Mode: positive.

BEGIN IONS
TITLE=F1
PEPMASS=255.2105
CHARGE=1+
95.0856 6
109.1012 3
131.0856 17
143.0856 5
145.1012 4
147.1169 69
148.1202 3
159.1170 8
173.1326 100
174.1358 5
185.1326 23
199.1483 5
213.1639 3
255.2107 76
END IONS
Composition C19H27+; not identified further. Confidence 1.00. Observed at 4.9 min.
Structure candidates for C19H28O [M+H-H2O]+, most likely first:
18-Norabieta-8,11,13-trien-4-ol, CC(C)c1ccc2c(c1)CCC1C(C)(O)CCCC21C 0.10
something else 0.90
Fragment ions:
255.2107 precursor
199.1483 C15H19+ (C4H8 lost)
185.1326 C14H17+ (C5H10 lost)
143.0856 C11H11+
95.0856 C7H11+

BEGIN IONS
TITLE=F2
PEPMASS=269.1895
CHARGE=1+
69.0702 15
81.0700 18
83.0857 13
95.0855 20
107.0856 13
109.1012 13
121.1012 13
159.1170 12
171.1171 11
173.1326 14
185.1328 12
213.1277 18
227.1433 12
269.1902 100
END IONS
Composition C19H25O+; not identified further. Confidence 1.00. Observed at 4.9 min.
Fragment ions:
269.1902 precursor
227.1433 C16H19O+ (C3H6 lost)
213.1277 C15H17O+ (C4H8 lost)
185.1328 C14H17+ (C5H8O lost)
171.1171 C13H15+ (C6H10O lost)
109.1012 C8H13+
107.0856 C8H11+
95.0855 C7H11+
83.0857 C6H11+
81.0700 C6H9+
69.0702 C5H9+

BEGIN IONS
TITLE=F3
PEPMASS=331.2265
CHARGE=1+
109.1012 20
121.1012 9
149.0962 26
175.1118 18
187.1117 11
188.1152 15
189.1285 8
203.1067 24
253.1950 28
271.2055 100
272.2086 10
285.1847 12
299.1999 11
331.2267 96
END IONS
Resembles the [M+H-H2O]+ spectrum of 7-hydroxy-1,4a-dimethyl-9-oxo-7-propan-2-yl-2,3,4,4b,5,6,10,10a-octahydrophenanthrene-1-carboxylic acid (CC(C)C1(O)C=C2C(=O)CC3C(C)(C(=O)O)CCCC3(C)C2CC1, m/z 317.2111); the precursor differs by +CH2. (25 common, 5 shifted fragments) That gives C21H31O3+. The formula is firmer than the structure. Observed at 4.9 min.
Fragment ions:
331.2267 precursor
299.1999 C20H27O2+ (CH4O lost)
285.1847 C19H25O2+ (C2H6O lost)
271.2055 C19H27O+ (C2H4O2 lost)
253.1950 C19H25+ (C2H6O3 lost)
189.1285 C13H17O+
175.1118 C12H15O+
149.0962 C10H13O+
109.1012 C8H13+

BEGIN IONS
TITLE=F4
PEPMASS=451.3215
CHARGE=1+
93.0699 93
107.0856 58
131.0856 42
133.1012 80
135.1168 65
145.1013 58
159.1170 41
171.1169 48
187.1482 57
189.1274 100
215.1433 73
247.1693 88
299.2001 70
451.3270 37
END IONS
Composition C30H43O3+; not identified further. Confidence 0.99. Observed at 4.9 min.
Fragment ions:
299.2001 C20H27O2+
247.1693 C16H23O2+
215.1433 C15H19O+
189.1274 C13H17O+
187.1482 C14H19+
171.1169 C13H15+
107.0856 C8H11+
93.0699 C7H9+

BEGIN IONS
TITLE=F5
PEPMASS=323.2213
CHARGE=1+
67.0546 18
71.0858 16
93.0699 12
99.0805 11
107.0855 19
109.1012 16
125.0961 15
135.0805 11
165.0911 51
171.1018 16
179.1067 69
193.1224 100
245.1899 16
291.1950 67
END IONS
Likely formula C19H30O4 ([M+H]+, ion C19H31O4+). Confidence 0.95. Observed at 4.9 min.
Fragment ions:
291.1950 C18H27O3+ (CH4O lost)
245.1899 C17H25O+ (C2H6O3 lost)
193.1224 C12H17O2+
179.1067 C11H15O2+
171.1018 C9H15O3+
165.0911 C10H13O2+
135.0805 C9H11O+
125.0961 C8H13O+
109.1012 C8H13+
107.0855 C8H11+
99.0805 C6H11O+
93.0699 C7H9+
71.0858 C5H11+
67.0546 C5H7+

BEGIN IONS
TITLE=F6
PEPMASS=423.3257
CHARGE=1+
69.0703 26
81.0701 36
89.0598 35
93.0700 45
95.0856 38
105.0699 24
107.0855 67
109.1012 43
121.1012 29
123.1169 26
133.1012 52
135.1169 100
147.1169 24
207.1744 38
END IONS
Composition C29H43O2+; not identified further. Confidence 1.00. Observed at 4.9 min.
Fragment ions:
207.1744 C14H23O+
109.1012 C8H13+
107.0855 C8H11+
105.0699 C8H9+
95.0856 C7H11+
93.0700 C7H9+
81.0701 C6H9+
69.0703 C5H9+

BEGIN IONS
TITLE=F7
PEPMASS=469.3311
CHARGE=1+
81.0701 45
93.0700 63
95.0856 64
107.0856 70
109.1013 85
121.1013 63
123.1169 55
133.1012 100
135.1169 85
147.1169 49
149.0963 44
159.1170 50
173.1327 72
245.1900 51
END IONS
Level 3: related to the [M+H]+ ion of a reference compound, CC(C(O)C=CC(C)(C)O)C1CCC2(C)C3C(=O)C=C4C(CCC(O)C4(C)C)C3(C)CCC12C, with -H4 (-4.0313 Da). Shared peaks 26, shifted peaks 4. Ion C30H45O4+, neutral C30H44O4. The formula is firmer than the structure. Observed at 5.0 min.
Fragment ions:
149.0963 C10H13O+
109.1013 C8H13+
107.0856 C8H11+
95.0856 C7H11+
93.0700 C7H9+
81.0701 C6H9+

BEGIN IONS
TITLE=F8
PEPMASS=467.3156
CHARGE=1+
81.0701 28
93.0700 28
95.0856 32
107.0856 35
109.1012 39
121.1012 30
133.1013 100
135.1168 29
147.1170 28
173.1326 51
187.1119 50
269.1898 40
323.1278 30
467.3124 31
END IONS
Composition C30H43O4+; not identified further. Confidence 0.99. Observed at 5.0 min.
Fragment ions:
467.3124 precursor
269.1898 C19H25O+
187.1119 C13H15O+
109.1012 C8H13+
107.0856 C8H11+
95.0856 C7H11+
93.0700 C7H9+
81.0701 C6H9+

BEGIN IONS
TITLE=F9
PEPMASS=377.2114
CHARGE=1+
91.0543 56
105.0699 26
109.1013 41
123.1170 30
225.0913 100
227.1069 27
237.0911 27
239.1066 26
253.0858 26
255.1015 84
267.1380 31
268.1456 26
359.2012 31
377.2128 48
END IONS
Ion formula probably C25H29O3+. Confidence 0.61. Observed at 5.0 min.
Fragment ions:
377.2128 precursor
359.2012 C25H27O2+ (H2O lost)
268.1456 C18H20O2+•
267.1380 C18H19O2+
255.1015 C16H15O3+
253.0858 C16H13O3+
239.1066 C16H15O2+
237.0911 C16H13O2+
227.1069 C15H15O2+
225.0913 C15H13O2+
109.1013 C8H13+
105.0699 C8H9+
91.0543 C7H7+

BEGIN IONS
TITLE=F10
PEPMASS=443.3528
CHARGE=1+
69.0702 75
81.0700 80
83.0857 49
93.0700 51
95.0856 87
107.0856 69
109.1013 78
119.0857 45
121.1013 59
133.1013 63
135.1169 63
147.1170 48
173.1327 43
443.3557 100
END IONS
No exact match. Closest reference: Panaxatriol, CC1(C)CCCC(C)(C2CCC3(C)C2C(O)CC2C4(C)CCC(O)C(C)(C)C4C(O)CC23C)O1 ([M+H-H2O]+ 459.3833), shifted by -16.0313 (-CH4). 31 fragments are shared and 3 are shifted. That gives C29H47O3+. The formula is firmer than the structure. Observed at 5.0 min.
Fragment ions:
443.3557 precursor
119.0857 C9H11+
109.1013 C8H13+
107.0856 C8H11+
95.0856 C7H11+
93.0700 C7H9+
83.0857 C6H11+
81.0700 C6H9+
69.0702 C5H9+

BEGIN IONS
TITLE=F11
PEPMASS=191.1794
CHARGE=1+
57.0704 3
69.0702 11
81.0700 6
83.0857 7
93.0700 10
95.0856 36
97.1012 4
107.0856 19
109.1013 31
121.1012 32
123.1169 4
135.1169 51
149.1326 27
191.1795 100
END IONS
Composition C14H23+; not identified further. Confidence 1.00. Observed at 5.0 min.
Fragment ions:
191.1795 precursor
149.1326 C11H17+ (C3H6 lost)
109.1013 C8H13+ (C6H10 lost)
107.0856 C8H11+ (C6H12 lost)
97.1012 C7H13+ (C7H10 lost)
95.0856 C7H11+ (C7H12 lost)
93.0700 C7H9+ (C7H14 lost)
83.0857 C6H11+
81.0700 C6H9+
69.0702 C5H9+
57.0704 C4H9+

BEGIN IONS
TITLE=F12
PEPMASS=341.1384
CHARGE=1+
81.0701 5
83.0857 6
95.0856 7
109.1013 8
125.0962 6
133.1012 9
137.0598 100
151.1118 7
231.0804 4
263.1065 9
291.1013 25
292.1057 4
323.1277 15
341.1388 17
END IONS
Composition C20H21O5+; not identified further. Confidence 1.00. Observed at 5.0 min.
Fragment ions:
341.1388 precursor
323.1277 C20H19O4+ (H2O lost)
291.1013 C19H15O3+ (CH6O2 lost)
263.1065 C18H15O2+ (C2H6O3 lost)
231.0804 C17H11O+
151.1118 C10H15O+
137.0598 C8H9O2+
125.0962 C8H13O+
109.1013 C8H13+
95.0856 C7H11+
83.0857 C6H11+
81.0701 C6H9+

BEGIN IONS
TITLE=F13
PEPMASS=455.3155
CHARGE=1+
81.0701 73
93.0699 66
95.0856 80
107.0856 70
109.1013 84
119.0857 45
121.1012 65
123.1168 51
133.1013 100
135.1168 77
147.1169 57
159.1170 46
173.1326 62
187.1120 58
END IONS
Composition C29H43O4+; not identified further. Confidence 1.00. Observed at 5.1 min.
Fragment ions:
187.1120 C13H15O+
119.0857 C9H11+
109.1013 C8H13+
107.0856 C8H11+
95.0856 C7H11+
93.0699 C7H9+
81.0701 C6H9+

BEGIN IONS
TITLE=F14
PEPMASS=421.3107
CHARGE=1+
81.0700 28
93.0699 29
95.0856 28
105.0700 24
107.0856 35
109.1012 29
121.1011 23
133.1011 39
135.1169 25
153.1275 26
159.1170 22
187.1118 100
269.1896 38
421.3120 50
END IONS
Ion formula probably C29H41O2+. Confidence 0.80. Observed at 5.1 min.
Fragment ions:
421.3120 precursor
269.1896 C19H25O+
187.1118 C13H15O+
153.1275 C10H17O+
109.1012 C8H13+
107.0856 C8H11+
105.0700 C8H9+
95.0856 C7H11+
93.0699 C7H9+
81.0700 C6H9+

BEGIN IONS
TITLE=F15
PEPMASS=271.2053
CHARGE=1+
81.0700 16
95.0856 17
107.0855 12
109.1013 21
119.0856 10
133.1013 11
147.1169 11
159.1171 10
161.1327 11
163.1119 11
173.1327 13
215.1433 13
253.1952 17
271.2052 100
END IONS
Composition C19H27O+; not identified further. Confidence 1.00. Observed at 5.1 min.
Fragment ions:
271.2052 precursor
253.1952 C19H25+ (H2O lost)
215.1433 C15H19O+ (C4H8 lost)
163.1119 C11H15O+
161.1327 C12H17+
119.0856 C9H11+
109.1013 C8H13+
107.0855 C8H11+
95.0856 C7H11+
81.0700 C6H9+

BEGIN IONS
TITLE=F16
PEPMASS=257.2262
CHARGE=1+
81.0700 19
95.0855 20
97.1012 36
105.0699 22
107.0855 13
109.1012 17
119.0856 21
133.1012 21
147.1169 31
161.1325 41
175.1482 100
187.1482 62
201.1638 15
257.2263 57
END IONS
Composition C19H29+; not identified further. Confidence 1.00. Observed at 5.1 min.
Fragment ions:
257.2263 precursor
201.1638 C15H21+ (C4H8 lost)
187.1482 C14H19+ (C5H10 lost)
175.1482 C13H19+ (C6H10 lost)
161.1325 C12H17+ (C7H12 lost)
119.0856 C9H11+
109.1012 C8H13+
107.0855 C8H11+
105.0699 C8H9+
97.1012 C7H13+
95.0855 C7H11+
81.0700 C6H9+

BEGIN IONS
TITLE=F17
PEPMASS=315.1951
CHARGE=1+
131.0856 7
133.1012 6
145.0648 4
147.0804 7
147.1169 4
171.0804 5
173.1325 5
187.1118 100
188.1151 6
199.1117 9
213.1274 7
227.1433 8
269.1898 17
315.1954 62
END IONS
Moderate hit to 1,4a-dimethyl-9-oxo-7-propan-2-yl-3,4,10,10a-tetrahydro-2H-phenanthrene-1-carboxylic acid, C(=O)(O)C1(C)CCCC2(C)c3ccc(C(C)C)cc3C(=O)CC12; C20H26O3 as [M+H]+. The formula is firmer than the structure. (Lipids and lipid-like molecules / Prenol lipids). Observed at 5.1 min.
Fragment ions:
315.1954 precursor
269.1898 C19H25O+ (CH2O2 lost)
227.1433 C16H19O+ (C4H8O2 lost)
213.1274 C15H17O+
199.1117 C14H15O+
187.1118 C13H15O+
171.0804 C12H11O+
147.0804 C10H11O+
145.0648 C10H9O+

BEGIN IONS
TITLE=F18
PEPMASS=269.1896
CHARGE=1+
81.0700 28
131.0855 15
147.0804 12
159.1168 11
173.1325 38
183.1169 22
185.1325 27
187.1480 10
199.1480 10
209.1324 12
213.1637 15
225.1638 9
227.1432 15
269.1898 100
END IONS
Composition C19H25O+; not identified further. Confidence 1.00. Observed at 5.1 min.
Fragment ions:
269.1898 precursor
227.1432 C16H19O+ (C3H6 lost)
225.1638 C17H21+ (C2H4O lost)
213.1637 C16H21+ (C3H4O lost)
209.1324 C16H17+ (C3H8O lost)
199.1480 C15H19+ (C4H6O lost)
187.1480 C14H19+ (C5H6O lost)
185.1325 C14H17+ (C5H8O lost)
183.1169 C14H15+ (C5H10O lost)
147.0804 C10H11O+
81.0700 C6H9+

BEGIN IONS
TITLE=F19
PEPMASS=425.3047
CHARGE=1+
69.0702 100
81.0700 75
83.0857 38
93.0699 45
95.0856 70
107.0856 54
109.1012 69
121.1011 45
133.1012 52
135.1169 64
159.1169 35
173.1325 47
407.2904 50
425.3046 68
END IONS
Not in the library, but it fragments like Ergosterol peroxide (CC(C)C(C)C=CC(C)C1CCC2C1(C)CCC1C23C=CC2(CC(O)CCC12C)OO3) offset by -4.0313 = -H4. 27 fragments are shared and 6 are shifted. Formula C28H40O3, [M+H]+. The scaffold is a hypothesis. Observed at 5.2 min.
Fragment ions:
425.3046 precursor
109.1012 C8H13+
107.0856 C8H11+
95.0856 C7H11+
93.0699 C7H9+
83.0857 C6H11+
81.0700 C6H9+
69.0702 C5H9+

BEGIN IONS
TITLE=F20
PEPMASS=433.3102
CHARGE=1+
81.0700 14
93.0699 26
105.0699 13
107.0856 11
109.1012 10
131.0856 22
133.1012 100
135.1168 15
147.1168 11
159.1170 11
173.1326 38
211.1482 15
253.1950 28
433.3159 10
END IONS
Composition C30H41O2+; not identified further. Confidence 1.00. Observed at 5.2 min.
Fragment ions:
253.1950 C19H25+
211.1482 C16H19+
109.1012 C8H13+
107.0856 C8H11+
105.0699 C8H9+
93.0699 C7H9+
81.0700 C6H9+

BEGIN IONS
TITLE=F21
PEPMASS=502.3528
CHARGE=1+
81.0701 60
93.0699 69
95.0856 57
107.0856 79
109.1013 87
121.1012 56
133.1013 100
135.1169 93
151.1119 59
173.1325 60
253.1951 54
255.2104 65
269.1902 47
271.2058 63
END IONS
Likely formula C30H44O5 ([M+NH4]+, ion C30H48NO5+). Confidence 0.97. Observed at 5.2 min.
Fragment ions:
271.2058 C19H27O+
269.1902 C19H25O+
255.2104 C19H27+
253.1951 C19H25+
151.1119 C10H15O+
109.1013 C8H13+
107.0856 C8H11+
95.0856 C7H11+
93.0699 C7H9+
81.0701 C6H9+

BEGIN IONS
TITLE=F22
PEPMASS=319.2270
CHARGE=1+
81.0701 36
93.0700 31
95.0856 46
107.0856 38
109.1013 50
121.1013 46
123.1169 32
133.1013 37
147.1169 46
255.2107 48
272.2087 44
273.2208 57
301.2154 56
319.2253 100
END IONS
Composition C20H31O3+; not identified further. Class: Prenol lipids. Confidence 1.00. Observed at 5.2 min.
Fragment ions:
319.2253 precursor
301.2154 C20H29O2+ (H2O lost)
273.2208 C19H29O+ (CH2O2 lost)
255.2107 C19H27+ (CH2O2 + H2O lost)
109.1013 C8H13+
107.0856 C8H11+
95.0856 C7H11+
93.0700 C7H9+
81.0701 C6H9+

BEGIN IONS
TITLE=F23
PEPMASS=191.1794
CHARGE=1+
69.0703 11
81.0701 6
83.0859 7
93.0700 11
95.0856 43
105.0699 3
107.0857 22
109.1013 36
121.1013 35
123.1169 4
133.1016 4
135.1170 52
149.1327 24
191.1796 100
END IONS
Composition C14H23+; not identified further. Confidence 1.00. Observed at 5.2 min.
Fragment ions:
191.1796 precursor
149.1327 C11H17+ (C3H6 lost)
109.1013 C8H13+ (C6H10 lost)
107.0857 C8H11+ (C6H12 lost)
105.0699 C8H9+ (C6H14 lost)
95.0856 C7H11+ (C7H12 lost)
93.0700 C7H9+ (C7H14 lost)
83.0859 C6H11+
81.0701 C6H9+
69.0703 C5H9+

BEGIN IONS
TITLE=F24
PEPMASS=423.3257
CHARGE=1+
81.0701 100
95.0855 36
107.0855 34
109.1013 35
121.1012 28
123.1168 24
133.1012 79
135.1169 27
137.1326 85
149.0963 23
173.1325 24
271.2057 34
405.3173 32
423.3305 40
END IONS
Composition C29H43O2+; not identified further. Confidence 0.99. Observed at 5.2 min.
Fragment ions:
423.3305 precursor
405.3173 C29H41O+ (H2O lost)
271.2057 C19H27O+
149.0963 C10H13O+
137.1326 C10H17+
109.1013 C8H13+
107.0855 C8H11+
95.0855 C7H11+
81.0701 C6H9+

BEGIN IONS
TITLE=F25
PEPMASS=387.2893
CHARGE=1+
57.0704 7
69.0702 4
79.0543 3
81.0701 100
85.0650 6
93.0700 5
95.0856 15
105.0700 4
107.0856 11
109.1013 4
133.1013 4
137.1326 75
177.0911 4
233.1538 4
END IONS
Composition C25H39O3+; not identified further. Confidence 1.00. Observed at 5.3 min.
Fragment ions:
137.1326 C10H17+
109.1013 C8H13+
107.0856 C8H11+
95.0856 C7H11+
93.0700 C7H9+
85.0650 C5H9O+
81.0701 C6H9+
57.0704 C4H9+

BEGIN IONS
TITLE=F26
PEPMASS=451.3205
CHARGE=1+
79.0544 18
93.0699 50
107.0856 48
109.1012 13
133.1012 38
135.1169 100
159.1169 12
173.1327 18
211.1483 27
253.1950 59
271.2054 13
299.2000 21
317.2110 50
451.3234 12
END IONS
Composition C30H43O3+; not identified further. Confidence 1.00. Observed at 5.3 min.
Fragment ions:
451.3234 precursor
317.2110 C20H29O3+
299.2000 C20H27O2+
271.2054 C19H27O+
253.1950 C19H25+
211.1483 C16H19+
109.1012 C8H13+
107.0856 C8H11+
93.0699 C7H9+
79.0544 C6H7+

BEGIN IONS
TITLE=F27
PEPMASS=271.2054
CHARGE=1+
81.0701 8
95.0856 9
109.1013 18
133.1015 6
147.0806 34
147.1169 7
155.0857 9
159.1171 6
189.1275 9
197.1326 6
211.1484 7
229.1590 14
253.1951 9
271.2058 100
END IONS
Composition C19H27O+; not identified further. Confidence 0.99. Observed at 5.3 min.
Fragment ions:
271.2058 precursor
253.1951 C19H25+ (H2O lost)
229.1590 C16H21O+ (C3H6 lost)
211.1484 C16H19+ (C3H8O lost)
197.1326 C15H17+ (C4H10O lost)
189.1275 C13H17O+ (C6H10 lost)
155.0857 C12H11+
147.0806 C10H11O+
109.1013 C8H13+
95.0856 C7H11+
81.0701 C6H9+

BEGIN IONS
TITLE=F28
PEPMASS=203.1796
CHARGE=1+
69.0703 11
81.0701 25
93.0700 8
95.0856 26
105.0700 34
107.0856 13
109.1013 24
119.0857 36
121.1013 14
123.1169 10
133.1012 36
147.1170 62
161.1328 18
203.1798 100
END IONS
Composition C15H23+; not identified further. Confidence 1.00. Observed at 5.3 min.
Fragment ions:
203.1798 precursor
161.1328 C12H17+ (C3H6 lost)
119.0857 C9H11+ (C6H12 lost)
109.1013 C8H13+ (C7H10 lost)
107.0856 C8H11+ (C7H12 lost)
105.0700 C8H9+ (C7H14 lost)
95.0856 C7H11+
93.0700 C7H9+
81.0701 C6H9+
69.0703 C5H9+

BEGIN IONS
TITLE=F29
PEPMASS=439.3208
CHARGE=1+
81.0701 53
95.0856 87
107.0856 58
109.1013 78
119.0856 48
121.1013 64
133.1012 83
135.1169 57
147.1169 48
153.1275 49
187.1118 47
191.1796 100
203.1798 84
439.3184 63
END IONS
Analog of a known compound (CC(=CCCC(C)C1CCC2(C)C3=CCC4C(C)(C)C(=O)CCC4(C)C3CCC12C)C(=O)O); mass difference -16.0313, -CH4. (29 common, 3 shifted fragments) Likely C29H42O3, observed as [M+H]+. The scaffold is a hypothesis. Observed at 5.3 min.
Fragment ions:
439.3184 precursor
203.1798 C15H23+
119.0856 C9H11+
109.1013 C8H13+
107.0856 C8H11+
95.0856 C7H11+
81.0701 C6H9+

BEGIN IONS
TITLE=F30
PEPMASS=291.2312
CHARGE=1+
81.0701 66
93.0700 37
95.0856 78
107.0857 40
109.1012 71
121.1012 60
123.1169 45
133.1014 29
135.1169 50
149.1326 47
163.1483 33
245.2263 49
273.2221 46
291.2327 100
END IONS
Composition C19H31O2+; not identified further. Confidence 1.00. Observed at 5.3 min.
Fragment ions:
291.2327 precursor
273.2221 C19H29O+ (H2O lost)
245.2263 C18H29+ (CH2O2 lost)
163.1483 C12H19+
149.1326 C11H17+
109.1012 C8H13+
107.0857 C8H11+
95.0856 C7H11+
93.0700 C7H9+
81.0701 C6H9+

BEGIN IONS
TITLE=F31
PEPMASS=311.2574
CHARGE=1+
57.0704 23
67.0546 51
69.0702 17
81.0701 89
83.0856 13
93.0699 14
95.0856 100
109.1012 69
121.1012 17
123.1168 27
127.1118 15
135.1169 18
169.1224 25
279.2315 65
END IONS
Composition C19H35O3+; not identified further. Class: Fatty Acyls. Confidence 1.00. Observed at 5.3 min.
Fragment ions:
279.2315 C18H31O2+ (CH4O lost)
169.1224 C10H17O2+
127.1118 C8H15O+
109.1012 C8H13+
95.0856 C7H11+
93.0699 C7H9+
83.0856 C6H11+
81.0701 C6H9+
69.0702 C5H9+
67.0546 C5H7+
57.0704 C4H9+

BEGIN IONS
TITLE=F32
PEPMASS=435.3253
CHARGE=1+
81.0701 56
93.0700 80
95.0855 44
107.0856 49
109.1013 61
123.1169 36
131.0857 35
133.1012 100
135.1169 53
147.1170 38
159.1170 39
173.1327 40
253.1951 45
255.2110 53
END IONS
Composition C30H43O2+; not identified further. Confidence 1.00. Observed at 5.4 min.
Fragment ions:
255.2110 C19H27+
253.1951 C19H25+
109.1013 C8H13+
107.0856 C8H11+
95.0855 C7H11+
93.0700 C7H9+
81.0701 C6H9+

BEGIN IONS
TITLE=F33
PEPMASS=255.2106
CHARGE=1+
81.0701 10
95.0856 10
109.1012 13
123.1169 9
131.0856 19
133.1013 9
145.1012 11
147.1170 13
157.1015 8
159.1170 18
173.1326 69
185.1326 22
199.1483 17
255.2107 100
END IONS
Composition C19H27+; not identified further. Confidence 1.00. Observed at 5.4 min.
Fragment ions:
255.2107 precursor
199.1483 C15H19+ (C4H8 lost)
185.1326 C14H17+ (C5H10 lost)
157.1015 C12H13+ (C7H14 lost)
109.1012 C8H13+
95.0856 C7H11+
81.0701 C6H9+

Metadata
Source given for the study: environmental samples
MS platform: Q Exactive
Preparation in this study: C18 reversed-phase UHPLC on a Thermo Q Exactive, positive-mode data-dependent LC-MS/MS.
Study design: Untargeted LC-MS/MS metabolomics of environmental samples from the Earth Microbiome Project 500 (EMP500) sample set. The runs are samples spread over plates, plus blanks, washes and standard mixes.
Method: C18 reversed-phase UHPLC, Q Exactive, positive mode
Dataset: EMP 500 Metabolomics
